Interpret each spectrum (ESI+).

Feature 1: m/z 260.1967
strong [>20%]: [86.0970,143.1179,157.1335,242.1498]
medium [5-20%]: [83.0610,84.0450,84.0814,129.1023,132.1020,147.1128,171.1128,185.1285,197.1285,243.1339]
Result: Likely formula C12H25N3O3 ([M+H]+, ion C12H26N3O3+). Class: Carboxylic acids and derivatives. Estimated probability 0.94. tR 1.5 min.
Annotated peaks: m/z 83.0610 C4H7N2+ | m/z 84.0450 C4H6NO+ | m/z 84.0814 C5H10N+ | m/z 86.0970 C5H12N+ | m/z 129.1023 C6H13N2O+ | m/z 132.1020 C6H14NO2+ | m/z 143.1179 C7H15N2O+ | m/z 147.1128 C6H15N2O2+ | m/z 157.1335 C8H17N2O+ | m/z 171.1128 C8H15N2O2+ loss of C4H11NO | m/z 185.1285 C9H17N2O2+ loss of C3H9NO | m/z 197.1285 C10H17N2O2+ loss of C2H9NO
Possible structures for C12H25N3O3 [M+H]+ (probability): leucyllysine, CC(C)CC(N)C(=O)NC(CCCCN)C(=O)O (13%) | isoleucyl-lysine, CCC(C)C(N)C(=O)NC(CCCCN)C(=O)O (4%) | other (83%)

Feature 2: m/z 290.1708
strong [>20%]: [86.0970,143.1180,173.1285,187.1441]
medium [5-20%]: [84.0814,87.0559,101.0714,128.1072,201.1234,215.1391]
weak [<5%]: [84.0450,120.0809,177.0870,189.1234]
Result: Likely formula C12H23N3O5 ([M+H]+, ion C12H24N3O5+). Estimated probability 1.00. tR 1.5 min.
Annotated peaks: m/z 84.0450 C4H6NO+ | m/z 84.0814 C5H10N+ | m/z 86.0970 C5H12N+ | m/z 87.0559 C3H7N2O+ | m/z 101.0714 C4H9N2O+ | m/z 120.0809 C8H10N+ | m/z 128.1072 C7H14NO+ | m/z 143.1180 C7H15N2O+ | m/z 173.1285 C8H17N2O2+ | m/z 177.0870 C6H13N2O4+ | m/z 187.1441 C9H19N2O2+ | m/z 189.1234 C8H17N2O3+ | m/z 201.1234 C9H17N2O3+ loss of C3H7NO2 | m/z 215.1391 C10H19N2O3+ loss of C2H5NO2

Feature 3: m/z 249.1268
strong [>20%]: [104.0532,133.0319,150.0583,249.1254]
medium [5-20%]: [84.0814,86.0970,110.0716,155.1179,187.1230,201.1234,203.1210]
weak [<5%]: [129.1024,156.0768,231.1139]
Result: Level 3: related to the [M+H]+ ion of Met-C4:0, CCCC(=O)NC(CCSC)C(=O)O, with +CH3N (+29.0265 Da). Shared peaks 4, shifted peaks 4. So [M+H]+ of C10H20N2O3S. Treat the relationship as a lead only. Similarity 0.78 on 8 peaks. tR 1.5 min.
Annotated peaks: m/z 104.0532 C4H10NS+ | m/z 133.0319 C5H9O2S+ | m/z 150.0583 C5H12NO2S+ loss of C5H9NO | m/z 155.1179 C8H15N2O+ loss of C2H6O2S | m/z 201.1234 C9H17N2O3+ loss of CH4S | m/z 203.1210 C9H19N2OS+ loss of CH2O2 | m/z 249.1254 C10H21N2O3S+ (precursor)

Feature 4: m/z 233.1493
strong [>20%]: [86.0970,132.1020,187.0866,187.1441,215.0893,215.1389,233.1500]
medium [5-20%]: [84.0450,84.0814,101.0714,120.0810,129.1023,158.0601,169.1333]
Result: Likely formula C10H20N2O4 ([M+H]+, ion C10H21N2O4+). Class: Carboxylic acids and derivatives. Estimated probability 0.98. tR 1.6 min.
Annotated peaks: m/z 84.0450 C4H6NO+ | m/z 84.0814 C5H10N+ | m/z 86.0970 C5H12N+ | m/z 101.0714 C4H9N2O+ | m/z 120.0810 C8H10N+ | m/z 129.1023 C6H13N2O+ | m/z 132.1020 C6H14NO2+ | m/z 169.1333 C9H17N2O+ loss of CH2O2 + H2O | m/z 187.1441 C9H19N2O2+ loss of CH2O2 | m/z 215.1389 C10H19N2O3+ loss of H2O | m/z 233.1500 C10H21N2O4+ (precursor)
Possible structures for C10H20N2O4 [M+H]+ (probability): Threonylleucine, CC(C)CC(NC(=O)C(N)C(C)O)C(=O)O (6%) | Thr-Ile, CCC(C)C(NC(=O)C(N)C(C)O)C(=O)O (4%) | other (90%)

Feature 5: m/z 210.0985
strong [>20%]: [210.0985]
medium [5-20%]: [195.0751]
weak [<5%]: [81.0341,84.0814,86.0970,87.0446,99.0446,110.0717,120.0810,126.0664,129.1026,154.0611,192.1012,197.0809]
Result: Likely formula C8H11N5O2 ([M+H]+, ion C8H12N5O2+). Class: Imidazopyrimidines. Estimated probability 0.93. tR 1.6 min.
Annotated peaks: m/z 81.0341 C5H5O+ | m/z 84.0814 C5H10N+ | m/z 86.0970 C5H12N+ | m/z 87.0446 C4H7O2+ | m/z 99.0446 C5H7O2+ | m/z 110.0717 C5H8N3+ | m/z 126.0664 C5H8N3O+ loss of C3H4N2O | m/z 154.0611 C6H8N3O2+ loss of C2H4N2 | m/z 195.0751 C7H9N5O2+• | m/z 210.0985 C8H12N5O2+ (precursor)
Possible structures for C8H11N5O2 [M+H]+ (probability): 8-hydroxy-6-imino-1,3,9-trimethylpurin-2-one, Cn1c(=N)c2nc(O)n(C)c2n(C)c1=O (8%) | 2-amino-6-methoxy-7,9-dimethylpurin-8-one, COc1nc(N)nc2c1n(C)c(=O)n2C (6%) | 8-Aminocaffeine, Cn1c(=O)c2c(nc(N)n2C)n(C)c1=O (4%) | Cn1c(=O)c2c(nc(O)n2C)n(C)c1=N (in silico) (3%) | other (79%)

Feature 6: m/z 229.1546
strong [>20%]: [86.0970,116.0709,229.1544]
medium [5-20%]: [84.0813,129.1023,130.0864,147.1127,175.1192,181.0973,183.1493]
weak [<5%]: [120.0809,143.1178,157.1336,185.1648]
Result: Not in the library, but it fragments like Leu-Glu (CC(C)CC(N)C(=O)NC(CCC(=O)O)C(=O)O) offset by -31.9898 = -O2. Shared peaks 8, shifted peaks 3. Likely C11H20N2O3, observed as [M+H]+. The scaffold is a hypothesis. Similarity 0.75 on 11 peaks. tR 1.7 min.
Annotated peaks: m/z 84.0813 C5H10N+ | m/z 86.0970 C5H12N+ | m/z 116.0709 C5H10NO2+ | m/z 129.1023 C6H13N2O+ | m/z 130.0864 C6H12NO2+ loss of C5H9NO | m/z 143.1178 C7H15N2O+ loss of C4H6O2 | m/z 147.1127 C6H15N2O2+ loss of C5H6O | m/z 183.1493 C10H19N2O+ loss of CH2O2 | m/z 229.1544 C11H21N2O3+ (precursor)

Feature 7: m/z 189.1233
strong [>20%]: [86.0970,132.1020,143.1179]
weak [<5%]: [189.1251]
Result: Likely formula C8H16N2O3 ([M+H]+, ion C8H17N2O3+). Class: Carboxylic acids and derivatives. Estimated probability 0.98. tR 1.8 min.
Annotated peaks: m/z 86.0970 C5H12N+ | m/z 132.1020 C6H14NO2+ loss of C2H3NO | m/z 143.1179 C7H15N2O+ loss of CH2O2 | m/z 189.1251 C8H17N2O3+ (precursor)
Possible structures for C8H16N2O3 [M+H]+ (probability): Gly-Ile, CCC(C)C(NC(=O)CN)C(=O)O (16%) | Gly-Leu, CC(C)CC(NC(=O)CN)C(=O)O (12%) | other (72%)

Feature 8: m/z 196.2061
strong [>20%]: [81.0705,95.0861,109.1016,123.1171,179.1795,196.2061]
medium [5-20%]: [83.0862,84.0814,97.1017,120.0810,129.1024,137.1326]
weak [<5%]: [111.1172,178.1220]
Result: Likely formula C13H25N ([M+H]+, ion C13H26N+). Estimated probability 0.93. tR 2.1 min.
Annotated peaks: m/z 81.0705 C6H9+ | m/z 83.0862 C6H11+ | m/z 84.0814 C5H10N+ | m/z 95.0861 C7H11+ | m/z 97.1017 C7H13+ loss of C6H13N | m/z 109.1016 C8H13+ loss of C5H13N | m/z 111.1172 C8H15+ loss of C5H11N | m/z 123.1171 C9H15+ loss of C4H11N | m/z 137.1326 C10H17+ loss of C3H9N | m/z 179.1795 C13H23+ loss of NH3 | m/z 196.2061 C13H26N+ (precursor)

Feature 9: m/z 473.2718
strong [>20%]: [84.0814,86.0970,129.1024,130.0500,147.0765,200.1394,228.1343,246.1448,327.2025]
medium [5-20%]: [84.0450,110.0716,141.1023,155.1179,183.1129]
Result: Likely formula C20H36N6O7 ([M+H]+, ion C20H37N6O7+). Class: Polypeptides. Estimated probability 0.99. tR 2.4 min.
Annotated peaks: m/z 84.0450 C4H6NO+ | m/z 84.0814 C5H10N+ | m/z 86.0970 C5H12N+ | m/z 110.0716 C5H8N3+ | m/z 129.1024 C6H13N2O+ | m/z 130.0500 C5H8NO3+ | m/z 141.1023 C7H13N2O+ | m/z 147.0765 C5H11N2O3+ | m/z 155.1179 C8H15N2O+ | m/z 183.1129 C9H15N2O2+ | m/z 200.1394 C9H18N3O2+ | m/z 228.1343 C10H18N3O3+ | m/z 246.1448 C10H20N3O4+ | m/z 327.2025 C15H27N4O4+

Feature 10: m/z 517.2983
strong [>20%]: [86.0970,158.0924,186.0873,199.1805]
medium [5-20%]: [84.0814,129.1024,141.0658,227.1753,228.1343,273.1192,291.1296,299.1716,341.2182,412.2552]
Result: Likely formula C22H40N6O8 ([M+H]+, ion C22H41N6O8+). Estimated probability 0.94. tR 2.5 min.
Annotated peaks: m/z 84.0814 C5H10N+ | m/z 86.0970 C5H12N+ | m/z 129.1024 C6H13N2O+ | m/z 141.0658 C6H9N2O2+ | m/z 158.0924 C6H12N3O2+ | m/z 186.0873 C7H12N3O3+ | m/z 199.1805 C11H23N2O+ | m/z 227.1753 C12H23N2O2+ | m/z 228.1343 C10H18N3O3+ | m/z 273.1192 C10H17N4O5+ | m/z 291.1296 C10H19N4O6+ | m/z 299.1716 C13H23N4O4+ | m/z 412.2552 C19H34N5O5+

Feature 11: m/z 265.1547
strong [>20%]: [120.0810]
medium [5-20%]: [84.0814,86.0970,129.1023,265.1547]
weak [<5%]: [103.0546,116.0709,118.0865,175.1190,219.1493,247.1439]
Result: Phenylalanylvaline, CC(C)C(NC(=O)C(N)Cc1ccccc1)C(=O)O or a close isomer (C14H20N2O3, [M+H]+). Class: Carboxylic acids and derivatives. Estimated probability 0.90. tR 2.7 min.
Annotated peaks: m/z 84.0814 C5H10N+ | m/z 86.0970 C5H12N+ | m/z 120.0810 C8H10N+ | m/z 129.1023 C6H13N2O+ | m/z 265.1547 C14H21N2O3+ (precursor)
Possible structures for C14H20N2O3 [M+H]+ (probability): Phenylalanylvaline, CC(C)C(NC(=O)C(N)Cc1ccccc1)C(=O)O (90%) | other (10%)

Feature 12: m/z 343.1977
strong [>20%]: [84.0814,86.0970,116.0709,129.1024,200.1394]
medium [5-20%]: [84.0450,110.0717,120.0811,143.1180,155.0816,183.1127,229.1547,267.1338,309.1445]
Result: Likely formula C15H26N4O5 ([M+H]+, ion C15H27N4O5+). Estimated probability 0.98. tR 2.7 min.
Annotated peaks: m/z 84.0450 C4H6NO+ | m/z 84.0814 C5H10N+ | m/z 86.0970 C5H12N+ | m/z 110.0717 C5H8N3+ | m/z 116.0709 C5H10NO2+ | m/z 120.0811 C8H10N+ | m/z 129.1024 C6H13N2O+ | m/z 143.1180 C7H15N2O+ | m/z 155.0816 C7H11N2O2+ | m/z 183.1127 C9H15N2O2+ | m/z 200.1394 C9H18N3O2+ | m/z 229.1547 C11H21N2O3+ | m/z 267.1338 C13H19N2O4+ loss of C2H8N2O

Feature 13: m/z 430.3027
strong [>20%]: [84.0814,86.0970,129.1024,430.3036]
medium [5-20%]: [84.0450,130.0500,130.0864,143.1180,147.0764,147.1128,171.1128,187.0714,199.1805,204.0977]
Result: Likely formula C20H39N5O5 ([M+H]+, ion C20H40N5O5+). Estimated probability 0.95. tR 2.7 min.
Annotated peaks: m/z 84.0450 C4H6NO+ | m/z 84.0814 C5H10N+ | m/z 86.0970 C5H12N+ | m/z 129.1024 C6H13N2O+ | m/z 130.0500 C5H8NO3+ | m/z 130.0864 C6H12NO2+ | m/z 143.1180 C7H15N2O+ | m/z 147.0764 C5H11N2O3+ | m/z 147.1128 C6H15N2O2+ | m/z 171.1128 C8H15N2O2+ | m/z 187.0714 C7H11N2O4+ | m/z 199.1805 C11H23N2O+ | m/z 204.0977 C7H14N3O4+ | m/z 430.3036 C20H40N5O5+ (precursor)

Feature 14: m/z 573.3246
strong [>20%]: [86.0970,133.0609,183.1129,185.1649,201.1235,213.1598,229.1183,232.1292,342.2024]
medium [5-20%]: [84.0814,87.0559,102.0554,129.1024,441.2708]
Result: Likely formula C25H44N6O9 ([M+H]+, ion C25H45N6O9+). Class: Carboxylic acids and derivatives. Estimated probability 1.00. tR 2.8 min.
Annotated peaks: m/z 84.0814 C5H10N+ | m/z 86.0970 C5H12N+ | m/z 87.0559 C3H7N2O+ | m/z 102.0554 C4H8NO2+ | m/z 129.1024 C6H13N2O+ | m/z 133.0609 C4H9N2O3+ | m/z 183.1129 C9H15N2O2+ | m/z 185.1649 C10H21N2O+ | m/z 201.1235 C9H17N2O3+ | m/z 213.1598 C11H21N2O2+ | m/z 229.1183 C10H17N2O4+ | m/z 232.1292 C9H18N3O4+ | m/z 342.2024 C16H28N3O5+ | m/z 441.2708 C21H37N4O6+

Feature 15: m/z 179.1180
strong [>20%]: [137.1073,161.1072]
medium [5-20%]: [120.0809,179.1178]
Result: The ion is C10H15N2O+. Class: Benzene and substituted derivatives. Estimated probability 1.00. tR 2.9 min.
Annotated peaks: m/z 120.0809 C8H10N+ loss of C2H5NO | m/z 137.1073 C8H13N2+ loss of C2H2O | m/z 161.1072 C10H13N2+ loss of H2O | m/z 179.1178 C10H15N2O+ (precursor)

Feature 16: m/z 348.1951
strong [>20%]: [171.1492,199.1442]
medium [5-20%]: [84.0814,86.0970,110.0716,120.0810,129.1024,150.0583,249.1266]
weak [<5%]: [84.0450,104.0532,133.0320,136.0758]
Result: Likely formula C15H29N3O4S ([M+H]+, ion C15H30N3O4S+). Estimated probability 0.98. tR 2.9 min.
Annotated peaks: m/z 84.0450 C4H6NO+ | m/z 84.0814 C5H10N+ | m/z 86.0970 C5H12N+ | m/z 104.0532 C4H10NS+ | m/z 110.0716 C5H8N3+ | m/z 120.0810 C8H10N+ | m/z 129.1024 C6H13N2O+ | m/z 150.0583 C5H12NO2S+ | m/z 171.1492 C9H19N2O+ | m/z 199.1442 C10H19N2O2+ | m/z 249.1266 C10H21N2O3S+ loss of C5H9NO
Possible structures for C15H29N3O4S [M+H]+ (probability): Val-Val-Met, CSCCC(NC(=O)C(NC(=O)C(N)C(C)C)C(C)C)C(=O)O (49%) | other (51%)

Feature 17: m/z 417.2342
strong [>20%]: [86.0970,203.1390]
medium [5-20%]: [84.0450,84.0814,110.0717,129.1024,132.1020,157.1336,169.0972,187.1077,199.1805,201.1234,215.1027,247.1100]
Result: Likely formula C18H32N4O7 ([M+H]+, ion C18H33N4O7+). Estimated probability 0.95. tR 3.1 min.
Annotated peaks: m/z 84.0450 C4H6NO+ | m/z 84.0814 C5H10N+ | m/z 86.0970 C5H12N+ | m/z 110.0717 C5H8N3+ | m/z 129.1024 C6H13N2O+ | m/z 132.1020 C6H14NO2+ | m/z 157.1336 C8H17N2O+ | m/z 169.0972 C8H13N2O2+ | m/z 187.1077 C8H15N2O3+ | m/z 199.1805 C11H23N2O+ | m/z 201.1234 C9H17N2O3+ | m/z 203.1390 C9H19N2O3+ | m/z 215.1027 C9H15N2O4+

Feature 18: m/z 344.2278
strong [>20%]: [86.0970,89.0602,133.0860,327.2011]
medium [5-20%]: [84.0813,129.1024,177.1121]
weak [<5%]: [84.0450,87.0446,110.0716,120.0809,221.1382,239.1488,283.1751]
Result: The ion is C14H34NO8+. Class: Organooxygen compounds. Estimated probability 1.00. tR 3.3 min.
Annotated peaks: m/z 89.0602 C4H9O2+ | m/z 133.0860 C6H13O3+ | m/z 177.1121 C8H17O4+ | m/z 239.1488 C10H23O6+ | m/z 327.2011 C14H31O8+ loss of NH3

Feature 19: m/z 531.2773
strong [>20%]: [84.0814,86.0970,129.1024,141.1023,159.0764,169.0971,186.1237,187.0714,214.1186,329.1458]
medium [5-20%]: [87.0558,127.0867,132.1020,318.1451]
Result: Likely formula C22H38N6O9 ([M+H]+, ion C22H39N6O9+). Class: Carboxylic acids and derivatives. Estimated probability 0.96. tR 3.4 min.
Annotated peaks: m/z 84.0814 C5H10N+ | m/z 86.0970 C5H12N+ | m/z 87.0558 C3H7N2O+ | m/z 127.0867 C6H11N2O+ | m/z 129.1024 C6H13N2O+ | m/z 132.1020 C6H14NO2+ | m/z 141.1023 C7H13N2O+ | m/z 159.0764 C6H11N2O3+ | m/z 169.0971 C8H13N2O2+ | m/z 186.1237 C8H16N3O2+ | m/z 187.0714 C7H11N2O4+ | m/z 214.1186 C9H16N3O3+ | m/z 329.1458 C13H21N4O6+

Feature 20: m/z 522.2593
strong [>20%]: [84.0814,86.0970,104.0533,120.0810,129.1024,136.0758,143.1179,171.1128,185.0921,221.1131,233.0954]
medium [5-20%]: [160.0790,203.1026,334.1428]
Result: Likely formula C21H39N5O8S ([M+H]+, ion C21H40N5O8S+). Class: Carboxylic acids and derivatives. Estimated probability 0.99. tR 3.4 min.
Annotated peaks: m/z 84.0814 C5H10N+ | m/z 86.0970 C5H12N+ | m/z 104.0533 C4H10NS+ | m/z 120.0810 C8H10N+ | m/z 129.1024 C6H13N2O+ | m/z 136.0758 C8H10NO+ | m/z 143.1179 C7H15N2O+ | m/z 160.0790 C7H14NOS+ | m/z 171.1128 C8H15N2O2+ | m/z 185.0921 C8H13N2O3+ | m/z 203.1026 C8H15N2O4+ | m/z 221.1131 C8H17N2O5+ | m/z 233.0954 C9H17N2O3S+ | m/z 334.1428 C13H24N3O5S+

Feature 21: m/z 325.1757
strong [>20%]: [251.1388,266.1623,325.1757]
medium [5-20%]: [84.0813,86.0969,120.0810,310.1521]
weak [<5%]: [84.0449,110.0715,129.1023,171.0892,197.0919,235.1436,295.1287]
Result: Level 4: C16H24N2O5 | [M+H]+. tR 3.4 min.
Annotated peaks: m/z 84.0449 C4H6NO+ | m/z 84.0813 C5H10N+ | m/z 86.0969 C5H12N+ | m/z 120.0810 C8H10N+ | m/z 129.1023 C6H13N2O+ | m/z 197.0919 C9H13N2O3+ | m/z 235.1436 C13H19N2O2+ loss of C3H6O3 | m/z 251.1388 C13H19N2O3+ loss of C3H6O2 | m/z 266.1623 C14H22N2O3+• | m/z 295.1287 C14H19N2O5+ loss of C2H6 | m/z 310.1521 C15H22N2O5+• | m/z 325.1757 C16H25N2O5+ (precursor)

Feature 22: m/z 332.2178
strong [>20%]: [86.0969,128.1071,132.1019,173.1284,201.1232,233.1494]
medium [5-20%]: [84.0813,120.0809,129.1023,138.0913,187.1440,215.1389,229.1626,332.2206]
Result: Likely formula C15H29N3O5 ([M+H]+, ion C15H30N3O5+). Class: Polypeptides. Estimated probability 0.99. tR 3.5 min.
Annotated peaks: m/z 84.0813 C5H10N+ | m/z 86.0969 C5H12N+ | m/z 120.0809 C8H10N+ | m/z 128.1071 C7H14NO+ | m/z 129.1023 C6H13N2O+ | m/z 132.1019 C6H14NO2+ | m/z 138.0913 C8H12NO+ | m/z 173.1284 C8H17N2O2+ | m/z 187.1440 C9H19N2O2+ | m/z 201.1232 C9H17N2O3+ | m/z 215.1389 C10H19N2O3+ | m/z 233.1494 C10H21N2O4+ loss of C5H9NO | m/z 332.2206 C15H30N3O5+ (precursor)
Possible structures for C15H29N3O5 [M+H]+ (probability): Val-Thr-Ile, CCC(C)C(NC(=O)C(NC(=O)C(N)C(C)C)C(C)O)C(=O)O (8%) | Val-Thr-Leu, CC(C)CC(NC(=O)C(NC(=O)C(N)C(C)C)C(C)O)C(=O)O (6%) | other (86%)

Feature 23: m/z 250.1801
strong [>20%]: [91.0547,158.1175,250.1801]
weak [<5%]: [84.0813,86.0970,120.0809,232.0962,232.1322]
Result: Likely formula C15H24NO2 ([M]+, ion C15H24NO2+). Estimated probability 0.90. tR 3.5 min.
Annotated peaks: m/z 86.0970 C5H12N+ | m/z 91.0547 C7H7+ | m/z 158.1175 C8H16NO2+ loss of C7H8 | m/z 250.1801 C15H24NO2+ (precursor)
Possible structures (probability): C[N+](C)(CCCCCC(=O)O)Cc1ccccc1 as [M]+ (in silico) (21%) | 8-(benzylamino)octanoic acid, O=C(O)CCCCCCCNCc1ccccc1 as [M+H]+ (3%) | other (76%)

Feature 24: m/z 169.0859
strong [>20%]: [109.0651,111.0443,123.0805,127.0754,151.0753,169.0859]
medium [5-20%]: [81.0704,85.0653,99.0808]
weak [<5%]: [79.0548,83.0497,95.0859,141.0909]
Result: No confident match or formula. tR 3.5 min.

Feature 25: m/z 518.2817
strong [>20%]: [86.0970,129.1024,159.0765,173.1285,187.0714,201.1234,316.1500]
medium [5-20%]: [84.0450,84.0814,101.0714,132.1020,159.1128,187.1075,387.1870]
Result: Likely formula C22H39N5O9 ([M+H]+, ion C22H40N5O9+). Estimated probability 0.96. tR 3.5 min.
Annotated peaks: m/z 84.0450 C4H6NO+ | m/z 84.0814 C5H10N+ | m/z 86.0970 C5H12N+ | m/z 101.0714 C4H9N2O+ | m/z 129.1024 C6H13N2O+ | m/z 132.1020 C6H14NO2+ | m/z 159.0765 C6H11N2O3+ | m/z 159.1128 C7H15N2O2+ | m/z 173.1285 C8H17N2O2+ | m/z 187.0714 C7H11N2O4+ | m/z 187.1075 C8H15N2O3+ | m/z 201.1234 C9H17N2O3+ | m/z 316.1500 C13H22N3O6+ | m/z 387.1870 C16H27N4O7+

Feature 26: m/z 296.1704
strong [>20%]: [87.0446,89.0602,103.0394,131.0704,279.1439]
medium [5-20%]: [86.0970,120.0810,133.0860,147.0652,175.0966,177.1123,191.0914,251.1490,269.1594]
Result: The ion is C12H26NO7+. Estimated probability 0.91. tR 3.6 min.
Annotated peaks: m/z 87.0446 C4H7O2+ | m/z 89.0602 C4H9O2+ | m/z 103.0394 C4H7O3+ | m/z 131.0704 C6H11O3+ | m/z 133.0860 C6H13O3+ | m/z 147.0652 C6H11O4+ | m/z 175.0966 C8H15O4+ | m/z 177.1123 C8H17O4+ | m/z 191.0914 C8H15O5+ | m/z 251.1490 C11H23O6+ loss of CH3NO | m/z 269.1594 C11H25O7+ loss of HCN | m/z 279.1439 C12H23O7+ loss of NH3

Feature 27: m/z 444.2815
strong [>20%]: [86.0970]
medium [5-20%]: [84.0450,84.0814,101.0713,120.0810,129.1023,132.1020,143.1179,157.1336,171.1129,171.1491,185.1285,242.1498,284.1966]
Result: Likely formula C20H37N5O6 ([M+H]+, ion C20H38N5O6+). Estimated probability 0.92. tR 3.7 min.
Annotated peaks: m/z 84.0450 C4H6NO+ | m/z 84.0814 C5H10N+ | m/z 86.0970 C5H12N+ | m/z 101.0713 C4H9N2O+ | m/z 120.0810 C8H10N+ | m/z 129.1023 C6H13N2O+ | m/z 132.1020 C6H14NO2+ | m/z 143.1179 C7H15N2O+ | m/z 157.1336 C8H17N2O+ | m/z 171.1129 C8H15N2O2+ | m/z 171.1491 C9H19N2O+ | m/z 185.1285 C9H17N2O2+ | m/z 242.1498 C11H20N3O3+ | m/z 284.1966 C14H26N3O3+

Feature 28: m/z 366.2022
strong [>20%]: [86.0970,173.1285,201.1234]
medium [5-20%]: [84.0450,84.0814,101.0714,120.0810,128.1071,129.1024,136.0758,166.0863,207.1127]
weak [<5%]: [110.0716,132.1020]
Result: Likely formula C18H27N3O5 ([M+H]+, ion C18H28N3O5+). Class: Polypeptides. Estimated probability 0.95. tR 3.7 min.
Annotated peaks: m/z 84.0450 C4H6NO+ | m/z 84.0814 C5H10N+ | m/z 86.0970 C5H12N+ | m/z 101.0714 C4H9N2O+ | m/z 110.0716 C5H8N3+ | m/z 120.0810 C8H10N+ | m/z 128.1071 C7H14NO+ | m/z 129.1024 C6H13N2O+ | m/z 136.0758 C8H10NO+ | m/z 166.0863 C9H12NO2+ | m/z 173.1285 C8H17N2O2+ | m/z 201.1234 C9H17N2O3+ | m/z 207.1127 C11H15N2O2+
Possible structures for C18H27N3O5 [M+H]+ (probability): Thr-Val-Phe, CC(C)C(NC(=O)C(N)C(C)O)C(=O)NC(Cc1ccccc1)C(=O)O (53%) | other (47%)

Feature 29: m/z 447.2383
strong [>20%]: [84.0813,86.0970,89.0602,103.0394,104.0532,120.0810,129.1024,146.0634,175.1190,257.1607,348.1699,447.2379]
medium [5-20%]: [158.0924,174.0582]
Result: Likely formula C18H34N6O5S ([M+H]+, ion C18H35N6O5S+). Estimated probability 0.92. tR 3.8 min.
Annotated peaks: m/z 84.0813 C5H10N+ | m/z 86.0970 C5H12N+ | m/z 103.0394 C4H7O3+ | m/z 104.0532 C4H10NS+ | m/z 120.0810 C8H10N+ | m/z 129.1024 C6H13N2O+ | m/z 146.0634 C6H12NOS+ | m/z 158.0924 C6H12N3O2+ | m/z 174.0582 C7H12NO2S+ | m/z 175.1190 C6H15N4O2+ | m/z 257.1607 C11H21N4O3+ | m/z 348.1699 C13H26N5O4S+ loss of C5H9NO | m/z 447.2379 C18H35N6O5S+ (precursor)

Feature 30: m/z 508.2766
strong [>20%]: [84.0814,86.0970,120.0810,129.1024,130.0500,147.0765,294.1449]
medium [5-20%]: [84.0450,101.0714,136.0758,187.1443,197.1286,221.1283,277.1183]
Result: Likely formula C24H37N5O7 ([M+H]+, ion C24H38N5O7+). Class: Polypeptides. Estimated probability 0.99. tR 3.8 min.
Annotated peaks: m/z 84.0450 C4H6NO+ | m/z 84.0814 C5H10N+ | m/z 86.0970 C5H12N+ | m/z 101.0714 C4H9N2O+ | m/z 120.0810 C8H10N+ | m/z 129.1024 C6H13N2O+ | m/z 130.0500 C5H8NO3+ | m/z 136.0758 C8H10NO+ | m/z 147.0765 C5H11N2O3+ | m/z 187.1443 C9H19N2O2+ | m/z 197.1286 C10H17N2O2+ | m/z 221.1283 C12H17N2O2+ | m/z 277.1183 C14H17N2O4+ | m/z 294.1449 C14H20N3O4+

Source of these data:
Source given for the study: Lingulodinium
Instrument: Q Exactive
Setting: coastal pier, red tide bloom
Material: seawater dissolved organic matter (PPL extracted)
Method: positive mode
Data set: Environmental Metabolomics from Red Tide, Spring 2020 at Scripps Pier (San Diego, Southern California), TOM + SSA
